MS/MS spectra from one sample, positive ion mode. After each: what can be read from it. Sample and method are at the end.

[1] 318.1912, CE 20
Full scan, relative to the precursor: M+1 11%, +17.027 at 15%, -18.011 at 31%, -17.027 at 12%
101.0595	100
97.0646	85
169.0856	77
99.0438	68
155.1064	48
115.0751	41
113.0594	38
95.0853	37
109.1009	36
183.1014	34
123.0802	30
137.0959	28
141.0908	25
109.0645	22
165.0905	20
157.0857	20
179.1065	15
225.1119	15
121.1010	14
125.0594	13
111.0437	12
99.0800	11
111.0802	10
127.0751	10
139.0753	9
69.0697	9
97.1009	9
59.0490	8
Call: The ion is C15H28NO6+. Confidence 0.94. Observed at 16.2 min.
Peak formulas, by exact mass: 59.0490 C3H7O+ | 69.0697 C5H9+ | 95.0853 C7H11+ | 97.0646 C6H9O+ | 97.1009 C7H13+ | 99.0438 C5H7O2+ | 99.0800 C6H11O+ | 101.0595 C5H9O2+ | 109.0645 C7H9O+ | 109.1009 C8H13+ | 111.0437 C6H7O2+ | 111.0802 C7H11O+ | 113.0594 C6H9O2+ | 115.0751 C6H11O2+ | 121.1010 C9H13+ | 123.0802 C8H11O+ | 125.0594 C7H9O2+ | 127.0751 C7H11O2+ | 137.0959 C9H13O+ | 139.0753 C8H11O2+ | 141.0908 C8H13O2+ | 155.1064 C9H15O2+ | 157.0857 C8H13O3+ | 165.0905 C10H13O2+ | 169.0856 C9H13O3+ | 183.1014 C10H15O3+ | 225.1119 C12H17O4+ (loss of C3H11NO2)

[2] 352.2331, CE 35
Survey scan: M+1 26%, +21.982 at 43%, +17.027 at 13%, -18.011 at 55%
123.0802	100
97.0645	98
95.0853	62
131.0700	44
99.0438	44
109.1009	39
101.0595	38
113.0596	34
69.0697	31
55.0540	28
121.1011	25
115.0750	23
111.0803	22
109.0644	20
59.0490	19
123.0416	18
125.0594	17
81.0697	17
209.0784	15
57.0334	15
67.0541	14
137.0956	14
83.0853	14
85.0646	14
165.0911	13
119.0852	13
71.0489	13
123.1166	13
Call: C16H34NO7+; most likely C16H30O7 as [M+NH4]+. No structure assigned. Confidence 0.97. Observed at 16.2 min.
Peak formulas, by exact mass: 55.0540 C4H7+ | 57.0334 C3H5O+ | 59.0490 C3H7O+ | 67.0541 C5H7+ | 69.0697 C5H9+ | 71.0489 C4H7O+ | 81.0697 C6H9+ | 83.0853 C6H11+ | 85.0646 C5H9O+ | 95.0853 C7H11+ | 97.0645 C6H9O+ | 99.0438 C5H7O2+ | 101.0595 C5H9O2+ | 109.0644 C7H9O+ | 109.1009 C8H13+ | 111.0803 C7H11O+ | 113.0596 C6H9O2+ | 115.0750 C6H11O2+ | 119.0852 C9H11+ | 121.1011 C9H13+ | 123.0802 C8H11O+ | 123.1166 C9H15+ | 125.0594 C7H9O2+ | 131.0700 C6H11O3+ | 137.0956 C9H13O+ | 165.0911 C10H13O2+

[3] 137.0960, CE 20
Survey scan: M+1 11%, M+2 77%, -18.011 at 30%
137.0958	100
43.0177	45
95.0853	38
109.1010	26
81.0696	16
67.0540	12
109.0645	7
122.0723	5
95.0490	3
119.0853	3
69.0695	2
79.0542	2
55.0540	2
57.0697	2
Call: The ion is C9H13O+. Confidence 1.00. Observed at 16.2 min.
Peak formulas, by exact mass: 43.0177 C2H3O+ (loss of C7H10) | 55.0540 C4H7+ (loss of C5H6O) | 67.0540 C5H7+ (loss of C4H6O) | 69.0695 C5H9+ (loss of C4H4O) | 79.0542 C6H7+ (loss of C3H6O) | 81.0696 C6H9+ (loss of C3H4O) | 95.0490 C6H7O+ (loss of C3H6) | 95.0853 C7H11+ (loss of C2H2O) | 109.0645 C7H9O+ (loss of C2H4) | 109.1010 C8H13+ (loss of CO) | 119.0853 C9H11+ (loss of H2O) | 122.0723 C8H10O+• | 137.0958 C9H13O+ (precursor)

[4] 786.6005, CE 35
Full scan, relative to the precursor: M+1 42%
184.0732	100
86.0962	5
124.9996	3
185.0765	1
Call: The ion is C44H85NO8P+. Likely class: Glycerophospholipids. Confidence 1.00. Observed at 16.2 min.
Peak formulas, by exact mass: 86.0962 C5H12N+ | 184.0732 C5H15NO4P+

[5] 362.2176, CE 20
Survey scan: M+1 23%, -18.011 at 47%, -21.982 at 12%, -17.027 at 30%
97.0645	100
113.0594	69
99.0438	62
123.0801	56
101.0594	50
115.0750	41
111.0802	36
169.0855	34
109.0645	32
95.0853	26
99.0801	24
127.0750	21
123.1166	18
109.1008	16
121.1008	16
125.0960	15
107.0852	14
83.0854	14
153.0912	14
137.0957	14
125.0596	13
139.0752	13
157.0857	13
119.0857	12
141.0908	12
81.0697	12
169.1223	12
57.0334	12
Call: C17H32NO7+; most likely C17H28O7 as [M+NH4]+. No structure assigned. Confidence 0.85. Observed at 16.2 min.
Peak formulas, by exact mass: 57.0334 C3H5O+ | 81.0697 C6H9+ | 83.0854 C6H11+ | 95.0853 C7H11+ | 97.0645 C6H9O+ | 99.0438 C5H7O2+ | 99.0801 C6H11O+ | 101.0594 C5H9O2+ | 107.0852 C8H11+ | 109.0645 C7H9O+ | 109.1008 C8H13+ | 111.0802 C7H11O+ | 113.0594 C6H9O2+ | 115.0750 C6H11O2+ | 119.0857 C9H11+ | 121.1008 C9H13+ | 123.0801 C8H11O+ | 123.1166 C9H15+ | 125.0596 C7H9O2+ | 125.0960 C8H13O+ | 127.0750 C7H11O2+ | 137.0957 C9H13O+ | 139.0752 C8H11O2+ | 141.0908 C8H13O2+ | 153.0912 C9H13O2+ | 157.0857 C8H13O3+ | 169.0855 C9H13O3+ | 169.1223 C10H17O2+

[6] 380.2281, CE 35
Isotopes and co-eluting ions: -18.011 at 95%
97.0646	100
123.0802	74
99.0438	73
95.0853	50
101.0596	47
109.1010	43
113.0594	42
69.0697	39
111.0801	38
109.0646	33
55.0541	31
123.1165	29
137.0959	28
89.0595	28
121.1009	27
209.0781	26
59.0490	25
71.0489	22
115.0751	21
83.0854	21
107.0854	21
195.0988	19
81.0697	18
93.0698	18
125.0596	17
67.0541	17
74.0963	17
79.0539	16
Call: C17H34NO8+; most likely C17H30O8 as [M+NH4]+. No structure assigned. Confidence 0.94. Observed at 16.2 min.
Peak formulas, by exact mass: 55.0541 C4H7+ | 59.0490 C3H7O+ | 67.0541 C5H7+ | 69.0697 C5H9+ | 71.0489 C4H7O+ | 79.0539 C6H7+ | 81.0697 C6H9+ | 83.0854 C6H11+ | 89.0595 C4H9O2+ | 93.0698 C7H9+ | 95.0853 C7H11+ | 97.0646 C6H9O+ | 99.0438 C5H7O2+ | 101.0596 C5H9O2+ | 107.0854 C8H11+ | 109.0646 C7H9O+ | 109.1010 C8H13+ | 111.0801 C7H11O+ | 113.0594 C6H9O2+ | 115.0751 C6H11O2+ | 121.1009 C9H13+ | 123.0802 C8H11O+ | 123.1165 C9H15+ | 125.0596 C7H9O2+ | 137.0959 C9H13O+

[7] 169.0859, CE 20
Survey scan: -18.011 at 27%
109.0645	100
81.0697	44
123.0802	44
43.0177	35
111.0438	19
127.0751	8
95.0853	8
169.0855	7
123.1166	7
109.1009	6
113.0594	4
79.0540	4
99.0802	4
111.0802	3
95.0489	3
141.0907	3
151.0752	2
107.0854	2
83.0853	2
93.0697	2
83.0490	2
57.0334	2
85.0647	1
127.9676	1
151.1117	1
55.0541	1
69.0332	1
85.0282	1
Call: The ion is C9H13O3+. Confidence 1.00. Observed at 16.2 min.
Peak formulas, by exact mass: 43.0177 C2H3O+ | 81.0697 C6H9+ (loss of C3H4O3) | 95.0853 C7H11+ (loss of C2H2O3) | 109.0645 C7H9O+ (loss of C2H4O2) | 111.0438 C6H7O2+ (loss of C3H6O) | 113.0594 C6H9O2+ (loss of C3H4O) | 123.0802 C8H11O+ (loss of CH2O2) | 127.0751 C7H11O2+ (loss of C2H2O) | 169.0855 C9H13O3+ (precursor)

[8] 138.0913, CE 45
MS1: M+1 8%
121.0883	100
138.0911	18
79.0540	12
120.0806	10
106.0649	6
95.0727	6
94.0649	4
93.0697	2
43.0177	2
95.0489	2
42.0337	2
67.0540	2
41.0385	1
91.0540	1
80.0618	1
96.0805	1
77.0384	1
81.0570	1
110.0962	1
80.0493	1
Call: The ion is C8H12NO+. Confidence 1.00. Observed at 16.2 min.
Chance of each structure: 2,4,6-Trimethylpyridine 1-oxide, Cc1cc(C)[n+]([O-])c(C)c1 as [M+H]+ 0.17 | 1-hydroxy-2,3,6-trimethylpyridin-1-ium, Cc1ccc(C)[n+](O)c1C as [M]+ 0.06 | other 0.77
Peak formulas, by exact mass: 79.0540 C6H7+ (loss of C2H5NO) | 106.0649 C7H8N+ (loss of CH4O) | 120.0806 C8H10N+ (loss of H2O) | 121.0883 C8H11N+• | 138.0911 C8H12NO+ (precursor)

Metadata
Source: Homo sapiens
Acquired on: Thermo Orbitrap Fusion Lumos Tribrid
This injection: material: CAR-T cells; treatment: rapamycin (mTOR inhibitor); health: leukemia, short-term responder to CD19 CAR T therapy; method: reversed-phase positive mode; outcome: Short term responders
Data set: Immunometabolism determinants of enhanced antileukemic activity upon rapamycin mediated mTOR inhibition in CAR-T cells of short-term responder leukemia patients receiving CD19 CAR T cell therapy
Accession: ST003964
